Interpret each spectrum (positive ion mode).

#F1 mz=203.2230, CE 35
Big peaks (50-100%) | 84.081 [C5H10N+ (C5H17N3 lost)] / 112.113 / 129.139 [C7H17N2+ (C3H10N2 lost)]
Mid-size peaks (10-50%) | 58.065 [C3H8N+ (C7H19N3 lost)]
Small peaks (0-10%) | 60.937 / 62.055 / 72.081 [C4H10N+ (C6H17N3 lost)] / 149.053 / 203.224 [C10H27N4+ precursor]
-> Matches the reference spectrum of Spermine. Formula C10H26N4, ion [M+H]+, structure C(N)CCNCCCCNCCCN. (Organic nitrogen compounds / Organonitrogen compounds). Elutes at 6.0 min.

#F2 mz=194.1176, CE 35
Big peaks (50-100%) | 135.045 [C8H7O2+ (C3H9N lost)] / 194.118 [C11H16NO2+ precursor]
Mid-size peaks (10-50%) | 58.065 [C3H8N+ (C8H8O2 lost)] / 59.049 [C3H7O+ (C8H9NO lost)] / 107.050 [C7H7O+ (C4H9NO lost)] / 148.097
Small peaks (0-10%) | 56.050 [C3H6N+ (C8H10O2 lost)] / 57.034 [C3H5O+ (C8H11NO lost)] / 60.053 / 74.060 / 90.055 [C3H8NO2+ (C8H8 lost)] / 102.055 [C4H8NO2+ (C7H8 lost)] / 104.071 [C4H10NO2+ (C7H6 lost)]
-> The ion is C11H16NO2+. Elutes at 6.0 min.

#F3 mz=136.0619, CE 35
Big peaks (50-100%) | 136.062 [C5H6N5+ precursor]
Mid-size peaks (10-50%) | 119.036 [C5H3N4+ (NH3 lost)]
Small peaks (0-10%) | 58.040 / 67.017 / 67.029 [C3H3N2+ (C2H3N3 lost)] / 92.025 [C4H2N3+ (CH4N2 lost)] / 93.071 / 94.040 [C4H4N3+ (CH2N2 lost)] / 106.124 / 123.960
-> The ion is C5H6N5+. Class: Imidazopyrimidines. Possibly formed in the source. Elutes at 6.0 min.

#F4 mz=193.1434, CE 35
Big peaks (50-100%) | 59.050 [C3H7O+ (C6H14O3 lost)]
Mid-size peaks (10-50%) | 60.045 / 134.082
Small peaks (0-10%) | 57.034 [C3H5O+ (C6H16O3 lost)] / 111.865 / 116.070
-> Ion C9H21O4+, likely [M+H]+ of C9H20O4; structure open. Class: Organooxygen compounds. Elutes at 6.0 min.
Ranked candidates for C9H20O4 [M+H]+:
  2-[2-(2-hydroxypropoxy)propoxy]propan-1-ol, CC(O)COC(C)COC(C)CO: 0.15
  3-[3-(3-hydroxypropoxy)propoxy]propan-1-ol, OCCCOCCCOCCCO: 0.07
  1-[2-(2-hydroxypropoxy)propoxy]propan-2-ol, CC(O)COCC(C)OCC(C)O: 0.04
  other: 0.74

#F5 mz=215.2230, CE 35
Big peaks (50-100%) | 84.081 [C5H10N+ (C6H17N3 lost)]
Mid-size peaks (10-50%) | 112.113 [C7H14N+ (C4H13N3 lost)] / 215.223 [C11H27N4+ precursor]
Small peaks (0-10%) | 72.081 [C4H10N+ (C7H17N3 lost)] / 86.097 [C5H12N+ (C6H15N3 lost)] / 129.139 [C7H17N2+ (C4H10N2 lost)]
-> Ion C11H27N4+, likely [M+H]+ of C11H26N4; structure open. Class: Organonitrogen compounds. Elutes at 6.0 min.
Ranked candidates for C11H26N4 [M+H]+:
  C=NCCCNCCCCNCCCN: 0.30
  1,4,8,12-tetrazacyclopentadecane, C1CNCCCNCCNCCCNC1: 0.07
  1,4,7,11-tetrazacyclopentadecane, C1CCNCCNCCNCCCNC1: 0.05
  other: 0.58

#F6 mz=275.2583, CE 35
Big peaks (50-100%) | 59.050 [C3H7O+] / 71.086 [C5H11+] / 85.102 [C6H13+ (C10H22O3 lost)]
Mid-size peaks (10-50%) | 57.070 [C4H9+]
Small peaks (0-10%) | 69.070 [C5H9+] / 83.061 / 83.086 / 84.045 / 91.893 / 117.091 [C6H13O2+ (C10H22O lost)] / 130.050 / 135.102 / 257.125
-> Ion C16H35O3+, likely [M+H]+ of C16H34O3; structure open. Elutes at 6.1 min.
Ranked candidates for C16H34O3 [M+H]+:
  1-(1-decoxypropan-2-yloxy)propan-2-ol, CCCCCCCCCCOCC(C)OCC(C)O: 0.11
  CC(C)CCCC(C)CCOCC(C)OCC(C)O (in silico): 0.08
  other: 0.81

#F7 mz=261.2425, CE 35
Big peaks (50-100%) | 59.050 [C3H7O+]
Mid-size peaks (10-50%) | 57.070 [C4H9+] / 71.086 [C5H11+ (C10H22O3 lost)] / 85.102 [C6H13+ (C9H20O3 lost)] / 86.097 / 103.076 [C5H11O2+ (C10H22O lost)]
Small peaks (0-10%) | 67.997 / 68.091 / 219.767
-> Ion C15H33O3+; neutral C15H32O3, RDBE 0; structure open. Elutes at 6.1 min.

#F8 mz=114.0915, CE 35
Big peaks (50-100%) | 114.092 [C6H12NO+ precursor]
Mid-size peaks (10-50%) | 69.070 [C5H9+ (CH3NO lost)] / 79.055 [C6H7+ (H2O + NH3 lost)]
Small peaks (0-10%) | 55.018 [C3H3O+ (C3H9N lost)] / 55.054 [C4H7+ (C2H5NO lost)] / 66.034 [C4H4N+ (C2H8O lost)] / 67.054 [C5H7+ (CH5NO lost)] / 72.081 [C4H10N+ (C2H2O lost)] / 95.050 / 96.081 [C6H10N+ (H2O lost)]
-> The ion is C6H12NO+. Elutes at 6.1 min.

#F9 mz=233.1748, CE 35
Big peaks (50-100%) | 57.034 [C3H5O+ (C9H20O3 lost)]
Mid-size peaks (10-50%) | 59.050 [C3H7O+ (C9H18O3 lost)]
Small peaks (0-10%) | 56.068 / 59.061 / 72.081 / 81.031
-> The ion is C12H25O4+. Elutes at 6.1 min.

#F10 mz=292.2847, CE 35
Big peaks (50-100%) | 59.050 [C3H7O+]
Mid-size peaks (10-50%) | 57.070 [C4H9+] / 71.086 [C5H11+] / 85.102 [C6H13+] / 117.092 [C6H13O2+ (C10H25NO lost)]
Small peaks (0-10%) | 57.034 / 69.070 / 98.024 / 99.888 / 110.015 / 135.102 [C6H15O3+ (C10H23N lost)] / 168.066 / 286.019
-> Ion C16H38NO3+, likely [M+NH4]+ of C16H34O3; structure open. Elutes at 6.1 min.

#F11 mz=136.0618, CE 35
Big peaks (50-100%) | 136.062 [C5H6N5+ precursor]
Mid-size peaks (10-50%) | 119.036 [C5H3N4+ (NH3 lost)]
Small peaks (0-10%) | 65.014 [C3HN2+ (C2H5N3 lost)] / 90.875 / 92.024 [C4H2N3+ (CH4N2 lost)] / 94.040 [C4H4N3+ (CH2N2 lost)]
-> The ion is C5H6N5+. Possibly formed in the source. Elutes at 6.1 min.

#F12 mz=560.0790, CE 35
Big peaks (50-100%) | 136.062 [C5H6N5+]
Mid-size peaks (10-50%) | 348.072
Small peaks (0-10%) | 97.029 [C5H5O2+] / 232.084 / 428.038 [C10H16N5O10P2+ (C5H8O4 lost)] / 524.060
-> [M+H]+ of C15H23N5O14P2: Adenosine 5'-diphosphoribose, Nc1ncnc2c1ncn2C1OC(COP(=O)(O)OP(=O)(O)OCC(O)C(O)C(O)C=O)C(O)C1O, or an isomer much like it. Class: Purine nucleotides. Elutes at 6.1 min.
Ranked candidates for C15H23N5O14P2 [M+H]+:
  Adenosine 5'-diphosphoribose, Nc1ncnc2c1ncn2C1OC(COP(=O)(O)OP(=O)(O)OCC2OC(O)C(O)C2O)C(O)C1O: 0.13
  other: 0.87

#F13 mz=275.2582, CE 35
Big peaks (50-100%) | 59.050 [C3H7O+]
Mid-size peaks (10-50%) | 57.070 [C4H9+] / 71.086 [C5H11+] / 85.102 [C6H13+ (C10H22O3 lost)]
Small peaks (0-10%) | 55.055 / 57.034 / 60.950 / 69.070 / 74.942 / 83.086 / 84.045 / 117.091 / 262.712
-> Ion C16H35O3+, likely [M+H]+ of C16H34O3; structure open. Elutes at 6.2 min.
Ranked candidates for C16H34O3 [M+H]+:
  1-(1-decoxypropan-2-yloxy)propan-2-ol, CCCCCCCCCCOCC(C)OCC(C)O: 0.11
  CC(C)CCCC(C)CCOCC(C)OCC(C)O (in silico): 0.08
  other: 0.81

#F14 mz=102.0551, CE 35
Big peaks (50-100%) | 56.050 [C3H6N+ (CH2O2 lost)] / 60.045 [C2H6NO+ (C2H2O lost)] / 61.029 [C2H5O2+ (C2H3N lost)] / 84.045 [C4H6NO+ (H2O lost)]
-> The ion is C4H8NO2+. Possibly formed in the source. Elutes at 6.2 min.

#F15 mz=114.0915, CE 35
Big peaks (50-100%) | 114.092 [C6H12NO+ precursor]
Mid-size peaks (10-50%) | 69.070 [C5H9+ (CH3NO lost)] / 79.055 [C6H7+ (H2O + NH3 lost)]
Small peaks (0-10%) | 55.018 [C3H3O+ (C3H9N lost)] / 55.055 [C4H7+ (C2H5NO lost)] / 67.054 [C5H7+ (CH5NO lost)] / 68.050 [C4H6N+ (C2H6O lost)] / 72.081 [C4H10N+ (C2H2O lost)] / 77.039 / 78.889 / 81.039 / 96.081 [C6H10N+ (H2O lost)] / 97.065 [C6H9O+ (NH3 lost)] / 108.068
-> The ion is C6H12NO+. Elutes at 6.2 min.

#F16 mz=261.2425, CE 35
Big peaks (50-100%) | 59.050 [C3H7O+]
Mid-size peaks (10-50%) | 57.070 [C4H9+] / 71.086 [C5H11+ (C10H22O3 lost)] / 85.102 [C6H13+ (C9H20O3 lost)] / 103.076 [C5H11O2+ (C10H22O lost)]
Small peaks (0-10%) | 81.029 / 81.908 / 97.102 / 109.851 / 154.005
-> Ion C15H33O3+, likely [M+H]+ of C15H32O3; structure open. Class: Organooxygen compounds. Elutes at 6.2 min.
Ranked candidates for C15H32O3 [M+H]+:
  1-[2-(2-methoxyethoxy)ethoxy]decane, CCCCCCCCCCOCCOCCOC: 0.45
  other: 0.55

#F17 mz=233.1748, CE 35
Big peaks (50-100%) | 57.034 [C3H5O+ (C9H20O3 lost)]
Mid-size peaks (10-50%) | 59.050 [C3H7O+ (C9H18O3 lost)]
Small peaks (0-10%) | 58.065 / 72.081 / 81.070 [C6H9+ (C6H16O4 lost)] / 84.961 / 97.065 [C6H9O+ (C6H16O3 lost)] / 148.061 / 164.816 / 165.089
-> The ion is C12H25O4+. Elutes at 6.2 min.
Ranked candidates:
  C=CCOCC(C)OCC(C)OCC(C)O as [M+H]+: 0.05
  Tetrapropylene glycol, CC(O)COC(C)COC(C)COC(C)CO as [M+H-H2O]+: 0.05
  other: 0.90

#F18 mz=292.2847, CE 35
Big peaks (50-100%) | 59.050 [C3H7O+]
Mid-size peaks (10-50%) | 57.070 [C4H9+] / 71.086 [C5H11+] / 85.102 [C6H13+] / 117.092 [C6H13O2+ (C10H25NO lost)]
Small peaks (0-10%) | 53.928 / 57.034 [C3H5O+] / 69.070 / 82.938 / 83.086 / 97.102 / 99.117 / 135.102 [C6H15O3+ (C10H23N lost)] / 283.266
-> Ion C16H38NO3+, likely [M+NH4]+ of C16H34O3; structure open. Elutes at 6.2 min.

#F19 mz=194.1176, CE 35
Big peaks (50-100%) | 107.050 [C7H7O+ (C4H9NO lost)] / 135.045 [C8H7O2+ (C3H9N lost)] / 194.118 [C11H16NO2+ precursor]
Mid-size peaks (10-50%) | 58.066 [C3H8N+ (C8H8O2 lost)] / 102.055 [C4H8NO2+ (C7H8 lost)] / 148.097
Small peaks (0-10%) | 56.050 [C3H6N+ (C8H10O2 lost)] / 57.034 [C3H5O+ (C8H11NO lost)] / 59.049 [C3H7O+ (C8H9NO lost)] / 60.053 / 74.061 [C3H8NO+ (C8H8O lost)] / 89.123 / 90.055 [C3H8NO2+ (C8H8 lost)] / 110.072 / 128.071
-> The ion is C11H16NO2+. Elutes at 6.2 min.

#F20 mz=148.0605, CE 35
Big peaks (50-100%) | 84.045 [C4H6NO+ (CH2O2 + H2O lost)]
Mid-size peaks (10-50%) | 102.055 [C4H8NO2+ (CH2O2 lost)] / 130.050 [C5H8NO3+ (H2O lost)]
Small peaks (0-10%) | 56.050 [C3H6N+ (C2H4O4 lost)] / 85.029 [C4H5O2+ (CH5NO2 lost)] / 148.061 [C5H10NO4+ precursor]
-> [M+H]+, C5H9NO4, C(=O)(O)C(N)CCC(=O)O, glutamic acid [level 2]. Compound class: Organic acids and derivatives / Carboxylic acids and derivatives. Elutes at 6.2 min.

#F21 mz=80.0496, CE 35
Big peaks (50-100%) | 80.050 [C5H6N+ precursor]
Small peaks (0-10%) | 53.039 [C4H5+ (HCN lost)] / 58.899 / 60.009
-> The ion is C5H6N+. Elutes at 6.2 min.

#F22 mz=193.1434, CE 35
Big peaks (50-100%) | 59.050 [C3H7O+ (C6H14O3 lost)]
Small peaks (0-10%) | 57.034 [C3H5O+ (C6H16O3 lost)] / 67.977 / 82.012 / 149.983 / 150.000 / 150.011 / 150.026
-> Ion C9H21O4+, likely [M+H]+ of C9H20O4; structure open. Class: Organooxygen compounds. Elutes at 6.2 min.
Ranked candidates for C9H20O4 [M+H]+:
  2-[2-(2-hydroxypropoxy)propoxy]propan-1-ol, CC(O)COC(C)COC(C)CO: 0.06
  1-[2-(2-hydroxypropoxy)propoxy]propan-2-ol, CC(O)COCC(C)OCC(C)O: 0.06
  other: 0.88

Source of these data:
Sample origin: Vibrio cholerae
MS platform: Thermo Fusion Orbitrap
Method: hilic pos
Strain: N16961 background
Material: bacterial cells
Sample: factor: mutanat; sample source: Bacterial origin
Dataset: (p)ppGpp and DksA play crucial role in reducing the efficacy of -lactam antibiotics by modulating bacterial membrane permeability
